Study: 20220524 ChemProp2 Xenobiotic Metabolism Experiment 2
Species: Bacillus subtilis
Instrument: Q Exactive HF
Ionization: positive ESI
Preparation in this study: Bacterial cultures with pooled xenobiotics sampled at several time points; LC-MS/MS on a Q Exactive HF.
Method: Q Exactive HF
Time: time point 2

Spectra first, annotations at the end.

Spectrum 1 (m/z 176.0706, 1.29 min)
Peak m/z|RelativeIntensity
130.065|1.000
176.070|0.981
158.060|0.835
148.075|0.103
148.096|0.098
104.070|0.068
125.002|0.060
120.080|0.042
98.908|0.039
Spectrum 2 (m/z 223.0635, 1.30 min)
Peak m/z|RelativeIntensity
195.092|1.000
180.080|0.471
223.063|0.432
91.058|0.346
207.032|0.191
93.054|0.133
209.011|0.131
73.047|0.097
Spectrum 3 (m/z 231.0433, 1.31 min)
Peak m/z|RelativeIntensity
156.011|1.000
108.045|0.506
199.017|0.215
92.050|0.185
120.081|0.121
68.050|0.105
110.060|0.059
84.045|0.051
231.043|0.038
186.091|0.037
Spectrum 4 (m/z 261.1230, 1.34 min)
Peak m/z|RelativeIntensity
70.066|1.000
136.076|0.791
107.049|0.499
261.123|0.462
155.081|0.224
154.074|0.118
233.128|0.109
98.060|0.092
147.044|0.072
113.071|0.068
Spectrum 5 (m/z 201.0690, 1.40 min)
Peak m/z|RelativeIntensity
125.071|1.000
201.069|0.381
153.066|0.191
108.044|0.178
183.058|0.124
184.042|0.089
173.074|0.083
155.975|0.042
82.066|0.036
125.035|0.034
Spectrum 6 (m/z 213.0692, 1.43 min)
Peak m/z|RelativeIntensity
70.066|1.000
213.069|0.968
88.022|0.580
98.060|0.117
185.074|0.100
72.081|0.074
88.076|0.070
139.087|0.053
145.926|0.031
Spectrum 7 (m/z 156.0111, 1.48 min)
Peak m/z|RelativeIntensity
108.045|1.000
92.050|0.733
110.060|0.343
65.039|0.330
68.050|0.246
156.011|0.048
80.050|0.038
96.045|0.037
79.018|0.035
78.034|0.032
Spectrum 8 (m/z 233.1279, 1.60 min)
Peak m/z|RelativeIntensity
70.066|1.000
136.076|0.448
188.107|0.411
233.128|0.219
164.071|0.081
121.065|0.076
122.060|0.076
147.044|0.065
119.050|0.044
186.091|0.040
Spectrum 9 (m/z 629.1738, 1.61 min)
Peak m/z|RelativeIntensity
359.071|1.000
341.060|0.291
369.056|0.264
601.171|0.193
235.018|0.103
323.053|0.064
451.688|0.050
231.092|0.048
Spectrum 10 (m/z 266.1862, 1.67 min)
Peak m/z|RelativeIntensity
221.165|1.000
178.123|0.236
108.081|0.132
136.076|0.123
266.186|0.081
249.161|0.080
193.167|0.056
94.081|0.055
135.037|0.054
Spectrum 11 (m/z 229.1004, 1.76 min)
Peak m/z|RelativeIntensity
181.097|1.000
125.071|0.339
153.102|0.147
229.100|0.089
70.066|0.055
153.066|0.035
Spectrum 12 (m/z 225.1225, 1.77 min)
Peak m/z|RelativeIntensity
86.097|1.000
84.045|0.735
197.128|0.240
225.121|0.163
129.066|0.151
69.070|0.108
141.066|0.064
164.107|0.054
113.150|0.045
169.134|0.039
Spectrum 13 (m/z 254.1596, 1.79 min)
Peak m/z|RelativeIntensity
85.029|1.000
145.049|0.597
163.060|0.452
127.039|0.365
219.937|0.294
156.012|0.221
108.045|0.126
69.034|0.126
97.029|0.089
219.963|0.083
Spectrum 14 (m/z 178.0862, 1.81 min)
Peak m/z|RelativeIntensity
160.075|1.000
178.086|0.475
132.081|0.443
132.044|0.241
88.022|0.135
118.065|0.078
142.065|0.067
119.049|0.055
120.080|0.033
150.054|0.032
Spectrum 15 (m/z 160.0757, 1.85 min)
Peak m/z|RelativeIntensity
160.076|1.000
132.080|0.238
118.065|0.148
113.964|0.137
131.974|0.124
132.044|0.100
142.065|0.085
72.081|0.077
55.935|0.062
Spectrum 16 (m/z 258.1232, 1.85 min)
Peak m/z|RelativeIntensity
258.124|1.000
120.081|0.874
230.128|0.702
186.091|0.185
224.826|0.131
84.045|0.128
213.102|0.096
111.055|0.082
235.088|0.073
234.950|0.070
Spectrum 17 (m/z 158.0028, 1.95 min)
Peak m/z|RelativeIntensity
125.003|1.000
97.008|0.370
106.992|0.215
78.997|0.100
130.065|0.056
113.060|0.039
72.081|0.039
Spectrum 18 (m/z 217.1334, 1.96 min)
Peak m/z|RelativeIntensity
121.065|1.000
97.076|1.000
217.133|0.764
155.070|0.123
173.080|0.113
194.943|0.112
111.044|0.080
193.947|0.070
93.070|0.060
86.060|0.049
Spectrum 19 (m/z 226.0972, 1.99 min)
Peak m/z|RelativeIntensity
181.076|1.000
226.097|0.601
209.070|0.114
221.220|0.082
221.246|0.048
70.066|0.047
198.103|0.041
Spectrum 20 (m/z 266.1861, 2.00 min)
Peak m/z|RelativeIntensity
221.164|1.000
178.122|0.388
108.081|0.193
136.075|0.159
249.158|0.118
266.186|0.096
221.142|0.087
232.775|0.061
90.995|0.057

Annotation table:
1 (176.0706): C10H10NO2+; most likely C10H9NO2 as [M+H]+. No structure assigned. Estimated probability 0.95.
Annotated peaks: 176.070 C10H10NO2+ (precursor); 158.060 C10H8NO+ (H2O lost); 148.075 C9H10NO+ (CO lost); 130.065 C9H8N+ (CH2O2 lost); 120.080 C8H10N+ (C2O2 lost)
2 (223.0635): No annotation.
3 (231.0433): Asulam, COC(=O)NS(=O)(=O)c1ccc(N)cc1; C8H10N2O4S, [M+H]+. No standard was run. Likely class: Benzene and substituted derivatives. Estimated probability 0.97.
Chance of each structure for C8H10N2O4S [M+H]+: Asulam, COC(=O)NS(=O)(=O)c1ccc(N)cc1: 0.97; none of these: 0.03
Annotated peaks: 231.043 C8H11N2O4S+ (precursor); 199.017 C7H7N2O3S+ (CH4O lost); 156.011 C6H6NO2S+ (*S(=O)(=O)c1ccc(N)cc1); 120.081 C8H10N+; 110.060 C6H8NO+; 108.045 C6H6NO+; 92.050 C6H6N+ (*c1ccc(N)cc1); 84.045 C4H6NO+; 68.050 C4H6N+
4 (261.1230): cyclo(tyrosyl-prolyl), C14H16N2O3, [M+H]+, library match (level 2). SMILES Oc1ccc(CC2N=C(O)C3CCCN3C2=O)cc1.
Annotated peaks: 261.123 C14H17N2O3+ (precursor); 233.128 C13H17N2O2+ (CO lost); 155.081 C7H11N2O2+ (*C1N=C(O)C2CCCN2C1=O); 154.074 C7H10N2O2+•; 147.044 C9H7O2+; 136.076 C8H10NO+ tyrosine immonium; 113.071 C5H9N2O+; 107.049 C7H7O+ hydroxybenzyl; 98.060 C5H8NO+; 70.066 C4H8N+ pyrrolinium (proline/pyrrolidine immonium)
5 (201.0690): The ion is C8H13N2O2S+. Estimated probability 0.99.
Annotated peaks: 201.069 C8H13N2O2S+ (precursor); 184.042 C8H10NO2S+ (NH3 lost); 183.058 C8H11N2OS+ (H2O lost); 173.074 C7H13N2OS+ (CO lost); 153.066 C7H9N2O2+ (CH4S lost); 125.071 C6H9N2O+ (C2H4OS lost); 108.044 C6H6NO+ (C2H7NOS lost)
6 (213.0692): C9H13N2O2S+; most likely C9H12N2O2S as [M+H]+. No structure assigned. Likely class: Carboxylic acids and derivatives. Estimated probability 0.92.
Chance of each structure: 5-thia-1,7-diazatricyclo[7.3.0.03,7]dodecane-2,8-dione, O=C1C2CSCN2C(=O)C2CCCN12 as [M+H]+: 0.45; C=CCC1N=C(O)C2CSCN2C1=O as [M+H]+ (in silico): 0.04; O=C(O)C1CCCN1C(=O)C1CSCN1 as [M+H-H2O]+: 0.04; none of these: 0.47
Annotated peaks: 213.069 C9H13N2O2S+ (precursor); 185.074 C8H13N2OS+ (CO lost); 139.087 C7H11N2O+ (C2H2OS lost); 98.060 C5H8NO+; 88.076 C4H10NO+; 88.022 C3H6NS+; 72.081 C4H10N+; 70.066 C4H8N+
7 (156.0111): The ion is C6H6NO2S+. Possibly formed in the source.
Annotated peaks: 156.011 C6H6NO2S+ (precursor); 108.045 C6H6NO+ (OS lost); 92.050 C6H6N+ (O2S lost); 68.050 C4H6N+ (C2O2S lost); 65.039 C5H5+ (CHNO2S lost)
8 (233.1279): Level 3: related to the [M+H]+ ion of tyrosyl-proline, NC(Cc1ccc(O)cc1)C(=O)N1CCCC1C(=O)O, with -CH2O2 (-46.0055 Da). 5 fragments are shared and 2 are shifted. That gives C13H16N2O2 ([M+H]+). The formula is firmer than the structure.
Annotated peaks: 233.128 C13H17N2O2+ (precursor); 188.107 C12H14NO+ (CH3NO lost); 147.044 C9H7O2+ (C4H10N2 lost); 136.076 C8H10NO+ (C5H7NO lost); 121.065 C8H9O+; 119.050 C8H7O+; 70.066 C4H8N+
9 (629.1738): Unknown.
10 (266.1862): Ion formula probably C14H24N3O2+. Estimated probability 0.82.
Annotated peaks: 266.186 C14H24N3O2+ (precursor); 221.165 C13H21N2O+ (CH3NO lost); 178.123 C11H16NO+ (C3H8N2O lost); 136.076 C8H10NO+; 108.081 C7H10N+
11 (229.1004): The ion is C10H17N2O2S+. Estimated probability 1.00.
Annotated peaks: 229.100 C10H17N2O2S+ (precursor); 181.097 C9H13N2O2+ (CH4S lost); 153.102 C8H13N2O+ (C2H4OS lost); 125.071 C6H9N2O+; 70.066 C4H8N+
12 (225.1225): The ion is C11H17N2O3+.
Chance of each structure: Pyroglutamylleucine, CC(C)CC(NC(=O)C1CCC(=O)N1)C(=O)O as [M+H-H2O]+: 0.14; CC(C)CC1NC(=O)C(CCC(=O)O)NC1=O as [M+H-H2O]+: 0.13; CC(C)CC1NC(=O)C2CC(=O)CN2C1=O as [M+H]+ (in silico): 0.03; none of these: 0.70
Annotated peaks: 225.121 C11H17N2O3+ (precursor); 197.128 C10H17N2O2+ (CO lost); 164.107 C10H14NO+ (CH3NO2 lost); 141.066 C6H9N2O2+ (C5H8O lost); 129.066 C5H9N2O2+ (C6H8O lost); 86.097 C5H12N+; 84.045 C4H6NO+; 69.070 C5H9+
13 (254.1596): C10H24NO6+; most likely C10H20O6 as [M+NH4]+. No structure assigned.
Chance of each structure for C10H20O6 [M+NH4]+: Butyl-a-glucopyranoside, CCCCOC1OC(CO)C(O)C(O)C1O: 0.29; 2-butan-2-yloxy-6-(hydroxymethyl)oxane-3,4,5-triol, CCC(C)OC1OC(CO)C(O)C(O)C1O: 0.09; 2-(hydroxymethyl)-6-(2-methylpropoxy)oxane-3,4,5-triol, CC(C)COC1OC(CO)C(O)C(O)C1O: 0.07; n-butyl-beta-d-fructopyranoside, CCCCOC1(CO)OCC(O)C(O)C1O: 0.03; none of these: 0.52
Annotated peaks: 127.039 C6H7O3+; 97.029 C5H5O2+; 85.029 C4H5O2+; 69.034 C4H5O+
14 (178.0862): C10H12NO2+; most likely C10H11NO2 as [M+H]+. No structure assigned. Estimated probability 0.89.
Chance of each structure for C10H11NO2 [M+H]+: 3-(2-hydroxyethyl)-1,3-dihydroindol-2-one, O=C1Nc2ccccc2C1CCO: 0.09; 3-hydroxy-1,3,4,5-tetrahydro-1-benzazepin-2-one, O=C1Nc2ccccc2CCC1O: 0.08; 3a-Hydroxyfuroindoline, OC12CCOC1Nc1ccccc12: 0.04; CC1c2ccccc2NC(=O)C1O (in silico): 0.03; none of these: 0.76
Annotated peaks: 178.086 C10H12NO2+ (precursor); 160.075 C10H10NO+ (H2O lost); 142.065 C10H8N+ (2 H2O lost); 132.081 C9H10N+ (CH2O2 lost); 132.044 C8H6NO+ (C2H6O lost); 119.049 C8H7O+ (C2H5NO lost); 118.065 C8H8N+ (C2H4O2 lost)
15 (160.0757): The ion is C10H10NO+.
Chance of each structure for C10H9NO [M+H]+: Indole-3-acetaldehyde, O=CCc1c[nH]c2ccccc12: 0.39; none of these: 0.61
Annotated peaks: 160.076 C10H10NO+ (precursor); 142.065 C10H8N+ (H2O lost); 132.080 C9H10N+ (CO lost); 132.044 C8H6NO+ (C2H4 lost); 118.065 C8H8N+ (C2H2O lost)
16 (258.1232): The ion is C14H16N3O2+. Estimated probability 1.00.
Annotated peaks: 258.124 C14H16N3O2+ (precursor); 230.128 C13H16N3O+ (CO lost); 213.102 C13H13N2O+ (CH3NO lost); 186.091 C12H12NO+ (C2H4N2O lost); 120.081 C8H10N+; 111.055 C5H7N2O+; 84.045 C4H6NO+
17 (158.0028): No confident match or formula.
18 (217.1334): The ion is C13H17N2O+.
Annotated peaks: 217.133 C13H17N2O+ (precursor); 121.065 C8H9O+ (C5H8N2 lost); 97.076 C5H9N2+; 93.070 C7H9+; 86.060 C4H8NO+
19 (226.0972): C13H12N3O+; most likely C13H11N3O as [M+H]+. No structure assigned. Estimated probability 0.86.
Annotated peaks: 226.097 C13H12N3O+ (precursor); 209.070 C13H9N2O+ (NH3 lost); 198.103 C12H12N3+ (CO lost); 181.076 C12H9N2+ (CH3NO lost)
20 (266.1861): Ion formula probably C14H24N3O2+. Estimated probability 0.82.
Annotated peaks: 266.186 C14H24N3O2+ (precursor); 221.164 C13H21N2O+ (CH3NO lost); 178.122 C11H16NO+ (C3H8N2O lost); 136.075 C8H10NO+; 108.081 C7H10N+
